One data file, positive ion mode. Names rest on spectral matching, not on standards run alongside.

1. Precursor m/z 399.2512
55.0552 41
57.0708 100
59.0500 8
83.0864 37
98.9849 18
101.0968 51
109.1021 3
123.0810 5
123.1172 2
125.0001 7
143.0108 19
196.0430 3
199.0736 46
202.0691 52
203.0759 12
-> Putatively Tri(butoxyethyl)phosphate (C18H39O7P, [M+H]+): CCCCOCCOP(=O)(OCCOCCCC)OCCOCCCC. Compound class: Organic phosphoric acids and derivatives. Observed at 27.9 min.
Annotated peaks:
  55.0552: C4H7+
  57.0708: C4H9+
  59.0500: C3H7O+
  83.0864: C6H11+
  98.9849: H4O4P+
  101.0968: C6H13O+
  125.0001: C2H6O4P+
  143.0108: C2H8O5P+
  199.0736: C6H16O5P+

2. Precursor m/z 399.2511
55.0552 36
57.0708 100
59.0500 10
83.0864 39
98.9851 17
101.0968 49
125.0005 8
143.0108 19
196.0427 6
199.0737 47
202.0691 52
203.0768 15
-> [M+H]+ of Tri(butoxyethyl)phosphate (C18H39O7P); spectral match. CCCCOCCOP(=O)(OCCOCCCC)OCCOCCCC. Class: Organic acids and derivatives > Organic phosphoric acids and derivatives. Observed at 27.9 min.
Annotated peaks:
  55.0552: C4H7+
  57.0708: C4H9+
  59.0500: C3H7O+
  83.0864: C6H11+
  98.9851: H4O4P+
  101.0968: C6H13O+
  125.0005: C2H6O4P+
  143.0108: C2H8O5P+
  199.0737: C6H16O5P+

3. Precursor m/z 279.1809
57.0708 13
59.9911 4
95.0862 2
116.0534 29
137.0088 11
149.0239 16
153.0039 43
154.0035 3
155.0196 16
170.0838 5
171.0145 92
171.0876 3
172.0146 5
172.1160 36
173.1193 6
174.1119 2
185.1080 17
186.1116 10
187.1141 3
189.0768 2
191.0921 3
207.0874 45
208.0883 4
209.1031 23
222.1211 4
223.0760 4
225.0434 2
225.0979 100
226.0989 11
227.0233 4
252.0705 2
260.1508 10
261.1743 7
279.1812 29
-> No annotation. Observed at 27.9 min.

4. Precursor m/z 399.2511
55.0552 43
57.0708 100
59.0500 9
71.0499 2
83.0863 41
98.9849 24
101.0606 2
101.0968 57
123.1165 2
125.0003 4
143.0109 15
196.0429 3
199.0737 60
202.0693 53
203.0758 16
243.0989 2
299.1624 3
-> Neutral formula C18H39O7P ([M+H]+); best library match Tri(butoxyethyl)phosphate, SMILES C(COCCCC)OP(=O)(OCCOCCCC)OCCOCCCC. (Organic acids and derivatives / Organic phosphoric acids and derivatives). Observed at 27.9 min.
Annotated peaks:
  55.0552: C4H7+
  57.0708: C4H9+
  59.0500: C3H7O+
  83.0863: C6H11+
  98.9849: H4O4P+
  101.0968: C6H13O+
  125.0003: C2H6O4P+
  143.0109: C2H8O5P+
  199.0737: C6H16O5P+
  299.1624: C12H28O6P+

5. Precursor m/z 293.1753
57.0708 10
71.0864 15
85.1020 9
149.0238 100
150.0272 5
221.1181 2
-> Likely formula C17H24O4 ([M+H]+, ion C17H25O4+). Likely class: Benzene and substituted derivatives. Confidence 0.99. Observed at 28.0 min.
Candidates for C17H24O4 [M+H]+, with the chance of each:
  monoisononyl phthalate, CC(C)CCCCCCOC(=O)c1ccccc1C(=O)O (0.11)
  2-nonoxycarbonylbenzoic acid, CCCCCCCCCOC(=O)c1ccccc1C(=O)O (0.09)
  something else (0.80)
Annotated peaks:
  57.0708: C4H9+
  71.0864: C5H11+
  85.1020: C6H13+
  149.0238: C8H5O3+

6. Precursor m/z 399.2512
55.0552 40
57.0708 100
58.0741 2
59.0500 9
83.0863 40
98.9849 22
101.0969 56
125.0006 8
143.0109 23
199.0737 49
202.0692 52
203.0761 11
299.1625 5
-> [M+H]+ of Tri(butoxyethyl)phosphate (C18H39O7P); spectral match. CCCCOCCOP(=O)(OCCOCCCC)OCCOCCCC. Compound class: Organic acids and derivatives / Organic phosphoric acids and derivatives. Observed at 28.0 min.
Annotated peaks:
  55.0552: C4H7+
  57.0708: C4H9+
  59.0500: C3H7O+
  83.0863: C6H11+
  98.9849: H4O4P+
  101.0969: C6H13O+
  125.0006: C2H6O4P+
  143.0109: C2H8O5P+
  199.0737: C6H16O5P+
  299.1625: C12H28O6P+

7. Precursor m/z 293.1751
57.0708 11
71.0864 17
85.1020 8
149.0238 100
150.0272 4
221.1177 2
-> Likely formula C17H24O4 ([M+H]+, ion C17H25O4+). Likely class: Benzene and substituted derivatives. Confidence 0.99. Observed at 28.0 min.
Candidates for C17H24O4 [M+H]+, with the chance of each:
  monoisononyl phthalate, CC(C)CCCCCCOC(=O)c1ccccc1C(=O)O (0.11)
  2-nonoxycarbonylbenzoic acid, CCCCCCCCCOC(=O)c1ccccc1C(=O)O (0.09)
  something else (0.80)
Annotated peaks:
  57.0708: C4H9+
  71.0864: C5H11+
  85.1020: C6H13+
  149.0238: C8H5O3+

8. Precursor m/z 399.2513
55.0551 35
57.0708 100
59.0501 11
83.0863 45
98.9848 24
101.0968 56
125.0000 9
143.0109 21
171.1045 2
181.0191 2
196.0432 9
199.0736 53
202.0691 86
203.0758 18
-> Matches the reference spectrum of Tri(butoxyethyl)phosphate. Formula C18H39O7P, ion [M+H]+, structure CCCCOCCOP(=O)(OCCOCCCC)OCCOCCCC. Class: Organic acids and derivatives > Organic phosphoric acids and derivatives. Observed at 28.0 min.
Annotated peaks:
  55.0551: C4H7+
  57.0708: C4H9+
  59.0501: C3H7O+
  83.0863: C6H11+
  98.9848: H4O4P+
  101.0968: C6H13O+
  125.0000: C2H6O4P+
  143.0109: C2H8O5P+
  199.0736: C6H16O5P+

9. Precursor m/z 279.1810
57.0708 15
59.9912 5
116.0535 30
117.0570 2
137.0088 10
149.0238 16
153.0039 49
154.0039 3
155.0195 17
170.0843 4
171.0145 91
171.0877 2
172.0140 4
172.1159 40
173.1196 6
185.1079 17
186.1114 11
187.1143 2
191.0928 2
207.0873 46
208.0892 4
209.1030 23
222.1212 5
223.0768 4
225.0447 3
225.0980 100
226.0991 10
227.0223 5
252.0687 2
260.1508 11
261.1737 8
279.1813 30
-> Not annotated. Observed at 27.9 min.

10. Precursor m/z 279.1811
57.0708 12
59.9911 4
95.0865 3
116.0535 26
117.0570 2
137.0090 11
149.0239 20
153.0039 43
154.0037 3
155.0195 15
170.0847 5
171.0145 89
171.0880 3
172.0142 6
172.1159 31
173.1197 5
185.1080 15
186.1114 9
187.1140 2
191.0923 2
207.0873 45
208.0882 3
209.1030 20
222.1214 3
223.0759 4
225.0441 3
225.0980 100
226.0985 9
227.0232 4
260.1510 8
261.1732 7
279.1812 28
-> Unknown. Observed at 28.0 min.

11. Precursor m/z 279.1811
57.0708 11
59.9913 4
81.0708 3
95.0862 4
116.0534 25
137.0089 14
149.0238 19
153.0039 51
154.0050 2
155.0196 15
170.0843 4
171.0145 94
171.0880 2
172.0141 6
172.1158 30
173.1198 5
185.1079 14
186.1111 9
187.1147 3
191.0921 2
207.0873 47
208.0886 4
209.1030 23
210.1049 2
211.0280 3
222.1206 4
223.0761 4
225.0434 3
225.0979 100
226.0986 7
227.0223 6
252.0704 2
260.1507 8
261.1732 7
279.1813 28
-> Unknown. Observed at 28.0 min.

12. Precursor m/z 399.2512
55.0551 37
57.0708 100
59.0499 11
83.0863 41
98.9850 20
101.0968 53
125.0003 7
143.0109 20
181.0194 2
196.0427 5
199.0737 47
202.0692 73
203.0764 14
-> Level 2: Tri(butoxyethyl)phosphate | C18H39O7P | [M+H]+ | CCCCOCCOP(=O)(OCCOCCCC)OCCOCCCC. Compound class: Organic phosphoric acids and derivatives. Observed at 28.0 min.
Annotated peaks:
  55.0551: C4H7+
  57.0708: C4H9+ (*CCCC)
  59.0499: C3H7O+
  83.0863: C6H11+
  98.9850: H4O4P+
  101.0968: C6H13O+ (*CCOCCCC)
  125.0003: C2H6O4P+
  143.0109: C2H8O5P+
  199.0737: C6H16O5P+

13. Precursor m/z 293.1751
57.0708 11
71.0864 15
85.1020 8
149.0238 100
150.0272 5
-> Likely formula C17H24O4 ([M+H]+, ion C17H25O4+). Likely class: Benzene and substituted derivatives. Confidence 0.98. Observed at 28.1 min.
Candidates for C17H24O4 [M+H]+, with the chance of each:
  monoisononyl phthalate, CC(C)CCCCCCOC(=O)c1ccccc1C(=O)O (0.11)
  2-nonoxycarbonylbenzoic acid, CCCCCCCCCOC(=O)c1ccccc1C(=O)O (0.09)
  something else (0.80)
Annotated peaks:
  57.0708: C4H9+
  71.0864: C5H11+
  85.1020: C6H13+
  149.0238: C8H5O3+

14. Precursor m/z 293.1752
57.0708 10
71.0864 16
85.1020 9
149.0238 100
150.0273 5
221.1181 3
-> Likely formula C17H24O4 ([M+H]+, ion C17H25O4+). Likely class: Benzene and substituted derivatives. Confidence 0.98. Observed at 28.1 min.
Candidates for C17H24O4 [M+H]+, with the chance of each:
  monoisononyl phthalate, CC(C)CCCCCCOC(=O)c1ccccc1C(=O)O (0.11)
  2-nonoxycarbonylbenzoic acid, CCCCCCCCCOC(=O)c1ccccc1C(=O)O (0.09)
  something else (0.80)
Annotated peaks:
  57.0708: C4H9+
  71.0864: C5H11+
  85.1020: C6H13+
  149.0238: C8H5O3+

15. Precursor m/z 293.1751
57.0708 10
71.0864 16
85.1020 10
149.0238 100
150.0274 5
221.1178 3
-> Likely formula C17H24O4 ([M+H]+, ion C17H25O4+). Likely class: Benzene and substituted derivatives. Confidence 0.98. Observed at 28.1 min.
Candidates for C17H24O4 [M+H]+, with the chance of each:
  monoisononyl phthalate, CC(C)CCCCCCOC(=O)c1ccccc1C(=O)O (0.11)
  2-nonoxycarbonylbenzoic acid, CCCCCCCCCOC(=O)c1ccccc1C(=O)O (0.09)
  something else (0.80)
Annotated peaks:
  57.0708: C4H9+
  71.0864: C5H11+
  85.1020: C6H13+
  149.0238: C8H5O3+

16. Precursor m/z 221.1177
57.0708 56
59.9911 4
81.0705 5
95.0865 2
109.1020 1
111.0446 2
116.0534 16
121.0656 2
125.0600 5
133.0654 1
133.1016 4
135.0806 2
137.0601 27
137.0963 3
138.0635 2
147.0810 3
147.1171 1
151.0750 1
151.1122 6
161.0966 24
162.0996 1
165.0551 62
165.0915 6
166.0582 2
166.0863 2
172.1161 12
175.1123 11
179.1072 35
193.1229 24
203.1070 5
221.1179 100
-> Ion formula C13H17O3+; adduct and structure open. Confidence 1.00. Observed at 27.9 min.
Annotated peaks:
  57.0708: C4H9+
  81.0705: C6H9+
  125.0600: C7H9O2+ loss of C6H8O
  133.1016: C10H13+ loss of C3H4O3
  135.0806: C9H11O+ loss of C4H6O2
  137.0601: C8H9O2+ loss of C5H8O
  137.0963: C9H13O+ loss of C4H4O2
  147.0810: C10H11O+ loss of C3H6O2
  151.1122: C10H15O+ loss of C3H2O2
  161.0966: C11H13O+ loss of C2H4O2
  165.0551: C9H9O3+ loss of C4H8
  165.0915: C10H13O2+ loss of C3H4O
  175.1123: C12H15O+ loss of CH2O2
  179.1072: C11H15O2+ loss of C2H2O
  193.1229: C12H17O2+ loss of CO
  203.1070: C13H15O2+ loss of H2O
  221.1179: C13H17O3+ (precursor)

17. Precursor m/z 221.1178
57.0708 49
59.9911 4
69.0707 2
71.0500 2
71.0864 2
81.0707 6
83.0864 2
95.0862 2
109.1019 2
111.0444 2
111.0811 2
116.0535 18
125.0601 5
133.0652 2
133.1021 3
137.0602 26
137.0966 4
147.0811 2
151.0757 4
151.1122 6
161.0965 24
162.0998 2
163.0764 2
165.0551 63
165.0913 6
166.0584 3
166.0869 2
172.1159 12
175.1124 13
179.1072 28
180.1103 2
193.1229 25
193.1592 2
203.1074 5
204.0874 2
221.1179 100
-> Ion formula C13H17O3+; adduct and structure open. Confidence 1.00. Observed at 27.9 min.
Annotated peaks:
  57.0708: C4H9+
  81.0707: C6H9+
  125.0601: C7H9O2+ loss of C6H8O
  133.1021: C10H13+ loss of C3H4O3
  137.0602: C8H9O2+ loss of C5H8O
  137.0966: C9H13O+ loss of C4H4O2
  151.0757: C9H11O2+ loss of C4H6O
  151.1122: C10H15O+ loss of C3H2O2
  161.0965: C11H13O+ loss of C2H4O2
  165.0551: C9H9O3+ loss of C4H8
  165.0913: C10H13O2+ loss of C3H4O
  175.1124: C12H15O+ loss of CH2O2
  179.1072: C11H15O2+ loss of C2H2O
  193.1229: C12H17O2+ loss of CO
  203.1074: C13H15O2+ loss of H2O
  221.1179: C13H17O3+ (precursor)

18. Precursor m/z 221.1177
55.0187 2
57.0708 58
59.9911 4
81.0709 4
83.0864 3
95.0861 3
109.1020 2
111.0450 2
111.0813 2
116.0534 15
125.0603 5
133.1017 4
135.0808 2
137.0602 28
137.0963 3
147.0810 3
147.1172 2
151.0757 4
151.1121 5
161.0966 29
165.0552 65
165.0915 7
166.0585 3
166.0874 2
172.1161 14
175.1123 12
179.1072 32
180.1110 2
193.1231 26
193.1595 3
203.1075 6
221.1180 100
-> Ion formula C13H17O3+; adduct and structure open. Confidence 1.00. Observed at 27.9 min.
Annotated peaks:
  57.0708: C4H9+
  81.0709: C6H9+
  83.0864: C6H11+
  95.0861: C7H11+
  125.0603: C7H9O2+ loss of C6H8O
  133.1017: C10H13+ loss of C3H4O3
  137.0602: C8H9O2+ loss of C5H8O
  151.0757: C9H11O2+ loss of C4H6O
  151.1121: C10H15O+ loss of C3H2O2
  161.0966: C11H13O+ loss of C2H4O2
  165.0552: C9H9O3+ loss of C4H8
  165.0915: C10H13O2+ loss of C3H4O
  175.1123: C12H15O+ loss of CH2O2
  179.1072: C11H15O2+ loss of C2H2O
  193.1231: C12H17O2+ loss of CO
  203.1075: C13H15O2+ loss of H2O
  221.1180: C13H17O3+ (precursor)

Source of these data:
Method: hydroxyl derivatization
Run type: blank
Dataset: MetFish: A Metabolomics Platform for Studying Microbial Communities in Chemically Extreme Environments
